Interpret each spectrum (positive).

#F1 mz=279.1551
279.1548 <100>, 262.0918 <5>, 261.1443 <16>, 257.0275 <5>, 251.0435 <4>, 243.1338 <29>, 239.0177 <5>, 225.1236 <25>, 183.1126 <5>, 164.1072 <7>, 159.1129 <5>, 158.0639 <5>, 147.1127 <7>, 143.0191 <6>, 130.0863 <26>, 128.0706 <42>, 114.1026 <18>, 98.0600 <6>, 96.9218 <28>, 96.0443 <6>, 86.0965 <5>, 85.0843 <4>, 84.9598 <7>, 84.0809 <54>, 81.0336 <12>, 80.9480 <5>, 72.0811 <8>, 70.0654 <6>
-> Ion C11H23N2O6+, likely [M+H]+ of C11H22N2O6; structure open. Class: Carboxylic acids and derivatives. Retention 0.3 min.
Peak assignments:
- 70.0654 C4H8N+
- 72.0811 C4H10N+
- 81.0336 C5H5O+
- 84.0809 C5H10N+
- 86.0965 C5H12N+
- 96.0443 C5H6NO+
- 98.0600 C5H8NO+
- 128.0706 C6H10NO2+
- 130.0863 C6H12NO2+
- 147.1127 C6H15N2O2+
- 159.1129 C7H15N2O2+
- 164.1072 C10H14NO+
- 183.1126 C9H15N2O2+
- 225.1236 C11H17N2O3+
- 243.1338 C11H19N2O4+
- 261.1443 C11H21N2O5+
- 279.1548 precursor
Chance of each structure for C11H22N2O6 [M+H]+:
- NC(CCCCNCC(=O)C(O)C(O)CO)C(=O)O 0.40
- NC(CCCCNCC1(O)OCC(O)C1O)C(=O)O 0.23
- none of these 0.37

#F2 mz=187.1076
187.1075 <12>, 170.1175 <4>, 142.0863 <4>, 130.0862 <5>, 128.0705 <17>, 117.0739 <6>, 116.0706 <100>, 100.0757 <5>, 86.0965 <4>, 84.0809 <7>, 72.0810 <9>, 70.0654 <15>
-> Ion C8H15N2O3+, likely [M+H]+ of C8H14N2O3; structure open. Class: Carboxylic acids and derivatives. Retention 0.4 min.
Peak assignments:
- 70.0654 C4H8N+
- 72.0810 C4H10N+
- 84.0809 C5H10N+
- 86.0965 C5H12N+
- 100.0757 C5H10NO+
- 116.0706 C5H10NO2+
- 128.0705 C6H10NO2+
- 130.0862 C6H12NO2+
- 142.0863 C7H12NO2+
- 187.1075 precursor
Chance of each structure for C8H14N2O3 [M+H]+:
- Alanyl-proline, CC(N)C(=O)N1CCCC1C(=O)O 0.47
- 1-[2-(methylamino)acetyl]pyrrolidine-2-carboxylic acid, CNCC(=O)N1CCCC1C(=O)O 0.04
- none of these 0.49

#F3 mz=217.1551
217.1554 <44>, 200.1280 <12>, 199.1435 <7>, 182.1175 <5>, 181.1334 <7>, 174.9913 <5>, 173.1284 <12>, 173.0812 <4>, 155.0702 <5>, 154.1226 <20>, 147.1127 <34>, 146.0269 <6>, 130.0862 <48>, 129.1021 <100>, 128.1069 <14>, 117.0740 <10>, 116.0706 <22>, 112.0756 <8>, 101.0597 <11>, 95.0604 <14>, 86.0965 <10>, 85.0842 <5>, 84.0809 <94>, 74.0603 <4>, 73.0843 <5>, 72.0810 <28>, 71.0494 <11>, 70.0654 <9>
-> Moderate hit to Lys-C4:0, CCCC(=O)NC(CCCCN)C(=O)O; C10H20N2O3 as [M+H]+. The formula is firmer than the structure. Ambiguous: C4:0 N-Acyl Lysine (CCCC(=O)NCCCCC(N)C(=O)O) fits too. Retention 0.4 min.
Peak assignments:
- 70.0654 C4H8N+
- 71.0494 C4H7O+
- 72.0810 C4H10N+
- 74.0603 C3H8NO+
- 84.0809 C5H10N+
- 86.0965 C5H12N+
- 112.0756 C6H10NO+
- 116.0706 C5H10NO2+
- 129.1021 C6H13N2O+
- 130.0862 C6H12NO2+
- 147.1127 C6H15N2O2+
- 154.1226 C9H16NO+
- 181.1334 C10H17N2O+
- 182.1175 C10H16NO2+
- 199.1435 C10H19N2O2+
- 200.1280 C10H18NO3+
- 217.1554 precursor

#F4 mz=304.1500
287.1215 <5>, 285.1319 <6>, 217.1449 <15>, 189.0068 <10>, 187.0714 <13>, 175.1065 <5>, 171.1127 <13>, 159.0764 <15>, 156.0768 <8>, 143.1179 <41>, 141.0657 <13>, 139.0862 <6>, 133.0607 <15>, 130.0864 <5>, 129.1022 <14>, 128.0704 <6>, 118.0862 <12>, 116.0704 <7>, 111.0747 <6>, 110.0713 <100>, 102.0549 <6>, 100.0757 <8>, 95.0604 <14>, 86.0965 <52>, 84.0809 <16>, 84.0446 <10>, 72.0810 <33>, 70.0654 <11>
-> Ion C12H22N3O6+, likely [M+H]+ of C12H21N3O6; structure open. Retention 0.5 min.
Peak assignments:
- 70.0654 C4H8N+
- 72.0810 C4H10N+
- 84.0446 C4H6NO+
- 84.0809 C5H10N+
- 86.0965 C5H12N+
- 95.0604 C5H7N2+
- 100.0757 C5H10NO+
- 102.0549 C4H8NO2+
- 110.0713 C5H8N3+
- 116.0704 C5H10NO2+
- 118.0862 C5H12NO2+
- 128.0704 C6H10NO2+
- 129.1022 C6H13N2O+
- 130.0864 C6H12NO2+
- 133.0607 C4H9N2O3+
- 139.0862 C7H11N2O+
- 141.0657 C6H9N2O2+
- 143.1179 C7H15N2O+
- 156.0768 C6H10N3O2+
- 159.0764 C6H11N2O3+
- 171.1127 C8H15N2O2+
- 175.1065 C7H15N2O3+
- 187.0714 C7H11N2O4+
- 217.1449 C11H21O4+

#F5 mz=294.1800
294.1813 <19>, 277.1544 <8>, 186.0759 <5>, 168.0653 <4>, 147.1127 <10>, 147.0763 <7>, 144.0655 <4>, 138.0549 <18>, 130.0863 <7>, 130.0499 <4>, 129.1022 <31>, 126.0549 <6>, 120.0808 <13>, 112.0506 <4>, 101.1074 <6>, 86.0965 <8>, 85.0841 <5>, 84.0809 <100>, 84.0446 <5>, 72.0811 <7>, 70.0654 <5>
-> Composition C15H24N3O3+; not identified further. Retention 0.5 min.
Peak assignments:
- 70.0654 C4H8N+
- 72.0811 C4H10N+
- 84.0446 C4H6NO+
- 84.0809 C5H10N+
- 86.0965 C5H12N+
- 101.1074 C5H13N2+
- 120.0808 C8H10N+
- 126.0549 C6H8NO2+
- 129.1022 C6H13N2O+
- 130.0863 C6H12NO2+
- 138.0549 C7H8NO2+
- 144.0655 C6H10NO3+
- 147.0763 C5H11N2O3+
- 147.1127 C6H15N2O2+
- 168.0653 C8H10NO3+
- 277.1544 C15H21N2O3+
- 294.1813 precursor

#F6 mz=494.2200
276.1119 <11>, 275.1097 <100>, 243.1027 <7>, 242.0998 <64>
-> Unknown. Retention 0.6 min.

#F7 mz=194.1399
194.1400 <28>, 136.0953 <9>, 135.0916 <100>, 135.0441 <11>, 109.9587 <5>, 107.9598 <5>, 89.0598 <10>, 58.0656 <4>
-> Ion C9H16N5+, likely [M+H]+ of C9H15N5; structure open. Retention 0.6 min.
Peak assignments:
- 135.0916 C8H11N2+
- 194.1400 precursor

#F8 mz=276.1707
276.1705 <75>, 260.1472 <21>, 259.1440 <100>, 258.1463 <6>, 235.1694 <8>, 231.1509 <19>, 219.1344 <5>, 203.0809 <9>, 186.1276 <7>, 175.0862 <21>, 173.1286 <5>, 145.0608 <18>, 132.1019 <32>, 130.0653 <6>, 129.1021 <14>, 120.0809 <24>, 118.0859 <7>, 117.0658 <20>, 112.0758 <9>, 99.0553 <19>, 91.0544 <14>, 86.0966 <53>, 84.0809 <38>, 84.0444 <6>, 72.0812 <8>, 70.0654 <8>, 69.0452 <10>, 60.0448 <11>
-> Composition C15H22N3O2+; not identified further. Retention 0.7 min.
Peak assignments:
- 60.0448 C2H6NO+
- 69.0452 C3H5N2+
- 70.0654 C4H8N+
- 72.0812 C4H10N+
- 84.0444 C4H6NO+
- 84.0809 C5H10N+
- 86.0966 C5H12N+
- 91.0544 C7H7+
- 99.0553 C4H7N2O+
- 112.0758 C6H10NO+
- 117.0658 C4H9N2O2+
- 118.0859 C5H12NO2+
- 120.0809 C8H10N+
- 129.1021 C6H13N2O+
- 130.0653 C9H8N+
- 132.1019 C6H14NO2+
- 173.1286 C8H17N2O2+
- 175.0862 C10H11N2O+
- 186.1276 C13H16N+
- 203.0809 C11H11N2O2+
- 231.1509 C14H19N2O+
- 259.1440 C15H19N2O2+
- 276.1705 precursor
Chance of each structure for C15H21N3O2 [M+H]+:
- 3-(4-aminobutyl)-6-benzylpiperazine-2,5-dione, NCCCCC1NC(=O)C(Cc2ccccc2)NC1=O 0.11
- none of these 0.89

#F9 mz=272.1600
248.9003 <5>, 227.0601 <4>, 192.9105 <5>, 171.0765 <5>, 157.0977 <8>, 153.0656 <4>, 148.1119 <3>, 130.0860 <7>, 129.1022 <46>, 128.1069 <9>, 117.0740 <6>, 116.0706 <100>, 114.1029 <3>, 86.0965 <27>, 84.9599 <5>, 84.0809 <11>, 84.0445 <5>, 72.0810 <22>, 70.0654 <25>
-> Ion C12H22N3O4+, likely [M+H]+ of C12H21N3O4; structure open. Retention 0.7 min.
Peak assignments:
- 70.0654 C4H8N+
- 72.0810 C4H10N+
- 84.0445 C4H6NO+
- 84.0809 C5H10N+
- 86.0965 C5H12N+
- 116.0706 C5H10NO2+
- 128.1069 C7H14NO+
- 129.1022 C6H13N2O+
- 130.0860 C6H12NO2+
- 157.0977 C7H13N2O2+
- 171.0765 C7H11N2O3+
Chance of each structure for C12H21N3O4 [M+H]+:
- Gly-Val-Pro, CC(C)C(NC(=O)CN)C(=O)N1CCCC1C(=O)O 0.13
- CCC(C)C(NC(N)=O)C(=O)N1CCCC1C(=O)O (in silico) 0.04
- none of these 0.83

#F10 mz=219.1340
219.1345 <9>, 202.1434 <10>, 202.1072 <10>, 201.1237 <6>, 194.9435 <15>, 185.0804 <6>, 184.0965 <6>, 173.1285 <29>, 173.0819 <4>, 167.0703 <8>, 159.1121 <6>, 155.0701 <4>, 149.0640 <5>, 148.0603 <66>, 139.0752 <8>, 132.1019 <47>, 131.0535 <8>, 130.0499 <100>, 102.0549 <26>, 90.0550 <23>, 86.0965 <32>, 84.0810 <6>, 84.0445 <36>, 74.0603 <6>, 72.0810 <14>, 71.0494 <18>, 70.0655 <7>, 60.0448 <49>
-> Ion C9H19N2O4+, likely [M+H]+ of C9H18N2O4; structure open. Class: Carboxylic acids and derivatives. Retention 0.8 min.
Peak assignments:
- 60.0448 C2H6NO+
- 70.0655 C4H8N+
- 71.0494 C4H7O+
- 72.0810 C4H10N+
- 74.0603 C3H8NO+
- 84.0445 C4H6NO+
- 84.0810 C5H10N+
- 86.0965 C5H12N+
- 90.0550 C3H8NO2+
- 102.0549 C4H8NO2+
- 130.0499 C5H8NO3+
- 132.1019 C6H14NO2+
- 139.0752 C8H11O2+
- 148.0603 C5H10NO4+
- 155.0701 C8H11O3+
- 159.1121 C7H15N2O2+
- 173.1285 C8H17N2O2+
- 184.0965 C9H14NO3+
- 201.1237 C9H17N2O3+
- 202.1072 C9H16NO4+
- 219.1345 precursor

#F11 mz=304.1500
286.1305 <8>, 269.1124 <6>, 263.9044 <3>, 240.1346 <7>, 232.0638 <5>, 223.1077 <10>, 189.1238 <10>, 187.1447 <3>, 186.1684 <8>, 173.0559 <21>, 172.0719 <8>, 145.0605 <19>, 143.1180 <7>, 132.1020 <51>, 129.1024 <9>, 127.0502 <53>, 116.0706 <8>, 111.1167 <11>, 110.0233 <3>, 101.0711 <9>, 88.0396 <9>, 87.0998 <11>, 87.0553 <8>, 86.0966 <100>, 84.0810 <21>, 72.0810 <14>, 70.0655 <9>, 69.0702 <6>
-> Ion C12H22N3O6+, likely [M+H]+ of C12H21N3O6; structure open. Retention 0.8 min.
Peak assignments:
- 69.0702 C5H9+
- 70.0655 C4H8N+
- 72.0810 C4H10N+
- 84.0810 C5H10N+
- 86.0966 C5H12N+
- 87.0553 C3H7N2O+
- 88.0396 C3H6NO2+
- 101.0711 C4H9N2O+
- 111.1167 C8H15+
- 116.0706 C5H10NO2+
- 127.0502 C5H7N2O2+
- 129.1024 C6H13N2O+
- 132.1020 C6H14NO2+
- 143.1180 C7H15N2O+
- 145.0605 C5H9N2O3+
- 172.0719 C6H10N3O3+
- 173.0559 C6H9N2O4+
- 189.1238 C8H17N2O3+
- 223.1077 C11H15N2O3+
- 240.1346 C11H18N3O3+
- 269.1124 C12H17N2O5+
Chance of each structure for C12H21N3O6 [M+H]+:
- Gly-Asp-Ile, CCC(C)C(NC(=O)C(CC(=O)O)NC(=O)CN)C(=O)O 0.14
- Gly-Asp-Leu, CC(C)CC(NC(=O)C(CC(=O)O)NC(=O)CN)C(=O)O 0.07
- Asp-Gly-Leu, CC(C)CC(NC(=O)CNC(=O)C(N)CC(=O)O)C(=O)O 0.04
- none of these 0.75

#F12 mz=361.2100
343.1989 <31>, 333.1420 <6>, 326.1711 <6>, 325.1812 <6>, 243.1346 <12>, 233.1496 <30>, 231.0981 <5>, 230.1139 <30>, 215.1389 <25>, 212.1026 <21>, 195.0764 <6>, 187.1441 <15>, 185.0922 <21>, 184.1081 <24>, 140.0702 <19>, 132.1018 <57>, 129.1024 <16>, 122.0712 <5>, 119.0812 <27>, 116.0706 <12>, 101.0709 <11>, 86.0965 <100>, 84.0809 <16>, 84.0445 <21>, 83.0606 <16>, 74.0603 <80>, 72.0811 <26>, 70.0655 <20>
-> Ion C15H29N4O6+, likely [M+H]+ of C15H28N4O6; structure open. Retention 1.0 min.
Peak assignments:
- 70.0655 C4H8N+
- 72.0811 C4H10N+
- 74.0603 C3H8NO+
- 83.0606 C4H7N2+
- 84.0445 C4H6NO+
- 84.0809 C5H10N+
- 86.0965 C5H12N+
- 101.0709 C4H9N2O+
- 116.0706 C5H10NO2+
- 119.0812 C4H11N2O2+
- 122.0712 C6H8N3+
- 129.1024 C6H13N2O+
- 132.1018 C6H14NO2+
- 140.0702 C7H10NO2+
- 184.1081 C8H14N3O2+
- 185.0922 C8H13N2O3+
- 187.1441 C9H19N2O2+
- 195.0764 C9H11N2O3+
- 212.1026 C9H14N3O3+
- 215.1389 C10H19N2O3+
- 230.1139 C9H16N3O4+
- 231.0981 C9H15N2O5+
- 233.1496 C10H21N2O4+
- 243.1346 C11H19N2O4+
- 326.1711 C15H24N3O5+
- 343.1989 C15H27N4O5+

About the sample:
Source: Rattus norvegicus
Instrument: Q Exactive
Material: feces
Title: ONR RatStudy
